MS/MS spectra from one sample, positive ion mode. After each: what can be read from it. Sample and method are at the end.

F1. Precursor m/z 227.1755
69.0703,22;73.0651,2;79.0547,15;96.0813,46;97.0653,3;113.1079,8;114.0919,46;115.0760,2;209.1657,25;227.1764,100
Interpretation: The ion is C12H23N2O2+. Observed at 104 s. CE 35.

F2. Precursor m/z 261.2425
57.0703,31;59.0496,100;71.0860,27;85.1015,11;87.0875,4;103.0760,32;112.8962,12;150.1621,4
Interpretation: Likely formula C15H32O3 ([M+H]+, ion C15H33O3+). Class: Organooxygen compounds. Observed at 105 s. CE 35.
Ranked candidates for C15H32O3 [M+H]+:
  1-[2-(2-methoxyethoxy)ethoxy]decane, CCCCCCCCCCOCCOCCOC (0.45)
  none of these (0.55)

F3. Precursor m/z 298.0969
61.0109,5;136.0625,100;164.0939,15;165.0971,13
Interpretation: [M+H]+ of C11H15N5O3S: 5'-methylthioadenosine, CSCC1OC(n2cnc3c(N)ncnc32)C(O)C1O. Class: 5'-deoxyribonucleosides. Observed at 105 s. CE 35.
Ranked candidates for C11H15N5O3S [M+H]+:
  5'-methylthioadenosine, CSCC1OC(n2cnc3c(N)ncnc32)C(O)C1O (0.92)
  none of these (0.08)

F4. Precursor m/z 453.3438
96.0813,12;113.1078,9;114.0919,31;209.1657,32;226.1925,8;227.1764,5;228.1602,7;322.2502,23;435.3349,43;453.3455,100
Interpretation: The ion is C24H45N4O4+. Class: Lactams. Observed at 106 s. CE 35.

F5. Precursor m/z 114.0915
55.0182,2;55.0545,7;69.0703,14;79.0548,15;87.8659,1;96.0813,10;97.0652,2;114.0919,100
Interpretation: The ion is C6H12NO+. Observed at 106 s. CE 35.

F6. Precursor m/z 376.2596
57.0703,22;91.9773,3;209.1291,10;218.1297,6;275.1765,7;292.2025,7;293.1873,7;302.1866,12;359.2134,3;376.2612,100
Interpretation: The ion is C21H34N3O3+. Class: Benzene and substituted derivatives. Observed at 107 s. CE 35.

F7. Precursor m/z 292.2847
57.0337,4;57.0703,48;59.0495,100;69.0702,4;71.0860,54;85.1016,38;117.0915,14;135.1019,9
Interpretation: Likely formula C16H34O3 ([M+NH4]+, ion C16H38NO3+). Observed at 107 s. CE 35.

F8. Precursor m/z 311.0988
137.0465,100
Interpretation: Likely formula C12H14N4O6 ([M+H]+, ion C12H15N4O6+). Class: Purine nucleosides. Observed at 110 s. CE 35.
Ranked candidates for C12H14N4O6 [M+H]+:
  CC(=O)OCC1OC(n2cnc3c(=O)[nH]cnc32)C(O)C1O (0.28)
  none of these (0.72)

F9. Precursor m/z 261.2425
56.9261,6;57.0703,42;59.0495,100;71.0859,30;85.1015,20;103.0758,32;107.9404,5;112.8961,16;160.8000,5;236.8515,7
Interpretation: Likely formula C15H32O3 ([M+H]+, ion C15H33O3+). Class: Organooxygen compounds. Observed at 110 s. CE 35.
Ranked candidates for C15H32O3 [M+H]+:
  1-[2-(2-methoxyethoxy)ethoxy]decane, CCCCCCCCCCOCCOCCOC (0.45)
  none of these (0.55)

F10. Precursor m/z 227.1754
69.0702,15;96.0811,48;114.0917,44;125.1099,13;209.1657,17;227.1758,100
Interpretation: The ion is C12H23N2O2+. Observed at 110 s. CE 35.

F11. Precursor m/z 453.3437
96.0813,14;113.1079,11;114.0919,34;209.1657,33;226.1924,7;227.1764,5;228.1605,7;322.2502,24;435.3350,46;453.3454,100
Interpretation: The ion is C24H45N4O4+. Class: Lactams. Observed at 111 s. CE 35.

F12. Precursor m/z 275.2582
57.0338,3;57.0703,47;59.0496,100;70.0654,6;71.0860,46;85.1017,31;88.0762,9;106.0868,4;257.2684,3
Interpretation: Likely formula C16H34O3 ([M+H]+, ion C16H35O3+). Observed at 111 s. CE 35.
Ranked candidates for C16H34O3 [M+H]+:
  1-(1-decoxypropan-2-yloxy)propan-2-ol, CCCCCCCCCCOCC(C)OCC(C)O (0.11)
  CC(C)CCCC(C)CCOCC(C)OCC(C)O (in silico) (0.08)
  none of these (0.81)

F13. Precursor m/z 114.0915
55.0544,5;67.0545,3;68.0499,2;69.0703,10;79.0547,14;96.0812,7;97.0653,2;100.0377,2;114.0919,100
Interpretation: The ion is C6H12NO+. Observed at 111 s. CE 35.

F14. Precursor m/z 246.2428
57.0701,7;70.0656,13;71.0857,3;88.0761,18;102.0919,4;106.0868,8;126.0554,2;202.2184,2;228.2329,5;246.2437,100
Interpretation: The ion is C14H32NO2+. Observed at 115 s. CE 35.

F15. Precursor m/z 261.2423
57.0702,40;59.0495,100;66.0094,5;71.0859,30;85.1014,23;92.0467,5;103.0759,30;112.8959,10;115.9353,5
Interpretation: Likely formula C15H32O3 ([M+H]+, ion C15H33O3+). Class: Organooxygen compounds. Observed at 115 s. CE 35.
Ranked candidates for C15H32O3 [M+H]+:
  1-[2-(2-methoxyethoxy)ethoxy]decane, CCCCCCCCCCOCCOCCOC (0.45)
  none of these (0.55)

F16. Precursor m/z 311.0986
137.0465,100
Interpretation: Likely formula C12H14N4O6 ([M+H]+, ion C12H15N4O6+). Class: Purine nucleosides. Observed at 115 s. CE 35.
Ranked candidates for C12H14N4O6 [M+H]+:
  CC(=O)OCC1OC(n2cnc3c(=O)[nH]cnc32)C(O)C1O (0.28)
  none of these (0.72)

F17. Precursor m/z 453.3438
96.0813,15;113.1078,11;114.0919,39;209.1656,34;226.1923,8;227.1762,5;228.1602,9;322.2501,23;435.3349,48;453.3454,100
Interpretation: The ion is C24H45N4O4+. Class: Lactams. Observed at 116 s. CE 35.

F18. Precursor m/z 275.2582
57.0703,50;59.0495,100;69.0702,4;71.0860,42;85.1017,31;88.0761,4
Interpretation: Likely formula C16H34O3 ([M+H]+, ion C16H35O3+). Observed at 116 s. CE 35.
Ranked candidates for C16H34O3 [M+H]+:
  1-(1-decoxypropan-2-yloxy)propan-2-ol, CCCCCCCCCCOCC(C)OCC(C)O (0.11)
  CC(C)CCCC(C)CCOCC(C)OCC(C)O (in silico) (0.08)
  none of these (0.81)

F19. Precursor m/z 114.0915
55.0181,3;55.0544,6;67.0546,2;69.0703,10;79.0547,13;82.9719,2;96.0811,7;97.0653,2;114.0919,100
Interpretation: The ion is C6H12NO+. Observed at 117 s. CE 35.

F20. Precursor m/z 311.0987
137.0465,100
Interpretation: Likely formula C12H14N4O6 ([M+H]+, ion C12H15N4O6+). Class: Purine nucleosides. Observed at 120 s. CE 35.
Ranked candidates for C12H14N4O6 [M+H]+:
  CC(=O)OCC1OC(n2cnc3c(=O)[nH]cnc32)C(O)C1O (0.28)
  none of these (0.72)

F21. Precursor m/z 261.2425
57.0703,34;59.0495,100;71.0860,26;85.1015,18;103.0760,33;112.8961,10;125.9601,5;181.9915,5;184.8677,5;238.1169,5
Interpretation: Likely formula C15H32O3 ([M+H]+, ion C15H33O3+). Class: Organooxygen compounds. Observed at 121 s. CE 35.
Ranked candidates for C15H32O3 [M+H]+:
  1-[2-(2-methoxyethoxy)ethoxy]decane, CCCCCCCCCCOCCOCCOC (0.45)
  none of these (0.55)

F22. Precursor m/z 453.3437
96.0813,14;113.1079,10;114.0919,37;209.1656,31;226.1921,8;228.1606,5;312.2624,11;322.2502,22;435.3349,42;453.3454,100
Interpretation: The ion is C24H45N4O4+. Class: Lactams. Observed at 122 s. CE 35.

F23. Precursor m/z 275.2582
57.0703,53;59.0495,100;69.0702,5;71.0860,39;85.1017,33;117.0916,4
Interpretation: Likely formula C16H34O3 ([M+H]+, ion C16H35O3+). Observed at 122 s. CE 35.
Ranked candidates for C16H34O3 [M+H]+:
  1-(1-decoxypropan-2-yloxy)propan-2-ol, CCCCCCCCCCOCC(C)OCC(C)O (0.11)
  CC(C)CCCC(C)CCOCC(C)OCC(C)O (in silico) (0.08)
  none of these (0.81)

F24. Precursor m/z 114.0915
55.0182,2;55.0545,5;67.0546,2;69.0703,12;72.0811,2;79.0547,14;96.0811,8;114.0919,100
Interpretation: The ion is C6H12NO+. Observed at 122 s. CE 35.

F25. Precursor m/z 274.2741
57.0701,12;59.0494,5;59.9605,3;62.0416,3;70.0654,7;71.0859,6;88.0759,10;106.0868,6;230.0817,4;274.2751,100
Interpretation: The ion is C16H36NO2+. Observed at 122 s. CE 35.
Ranked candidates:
  Lauryldiethanolamine, CCCCCCCCCCCCN(CCO)CCO as [M+H]+ (0.25)
  2-[2-ethyldecyl(2-hydroxyethyl)amino]ethanol, CCCCCCCCC(CC)CN(CCO)CCO as [M+H]+ (0.05)
  Palmitic acid, CCCCCCCCCCCCCCCC(=O)O as [M+NH4]+ (0.04)
  none of these (0.66)

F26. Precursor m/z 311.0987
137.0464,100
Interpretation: Likely formula C12H14N4O6 ([M+H]+, ion C12H15N4O6+). Class: Purine nucleosides. Observed at 126 s. CE 35.
Ranked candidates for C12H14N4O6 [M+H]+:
  CC(=O)OCC1OC(n2cnc3c(=O)[nH]cnc32)C(O)C1O (0.28)
  none of these (0.72)

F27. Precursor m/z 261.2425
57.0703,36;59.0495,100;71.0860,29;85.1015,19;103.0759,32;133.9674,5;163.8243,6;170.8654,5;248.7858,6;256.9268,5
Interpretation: Likely formula C15H32O3 ([M+H]+, ion C15H33O3+). Class: Organooxygen compounds. Observed at 126 s. CE 35.
Ranked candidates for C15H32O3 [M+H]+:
  1-[2-(2-methoxyethoxy)ethoxy]decane, CCCCCCCCCCOCCOCCOC (0.45)
  none of these (0.55)

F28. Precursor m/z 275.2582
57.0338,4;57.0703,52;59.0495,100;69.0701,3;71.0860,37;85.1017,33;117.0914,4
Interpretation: Likely formula C16H34O3 ([M+H]+, ion C16H35O3+). Observed at 127 s. CE 35.
Ranked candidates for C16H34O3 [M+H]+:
  1-(1-decoxypropan-2-yloxy)propan-2-ol, CCCCCCCCCCOCC(C)OCC(C)O (0.11)
  CC(C)CCCC(C)CCOCC(C)OCC(C)O (in silico) (0.08)
  none of these (0.81)

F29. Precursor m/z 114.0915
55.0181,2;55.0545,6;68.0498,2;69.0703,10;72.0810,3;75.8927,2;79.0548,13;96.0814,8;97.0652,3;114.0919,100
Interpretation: The ion is C6H12NO+. Observed at 127 s. CE 35.

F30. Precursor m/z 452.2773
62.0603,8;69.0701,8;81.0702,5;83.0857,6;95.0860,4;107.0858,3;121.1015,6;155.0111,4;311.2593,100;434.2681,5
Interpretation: Lipid: LPE 16:1 (C21H42NO7P, [M+H]+). The chain is known only by its carbons and double bonds. Observed at 127 s. CE 35.

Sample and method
Organism: Vibrio cholerae
Acquired on: Thermo Fusion Orbitrap
Method: hilic pos
Strain: N16961 background
Material: bacterial cells
Run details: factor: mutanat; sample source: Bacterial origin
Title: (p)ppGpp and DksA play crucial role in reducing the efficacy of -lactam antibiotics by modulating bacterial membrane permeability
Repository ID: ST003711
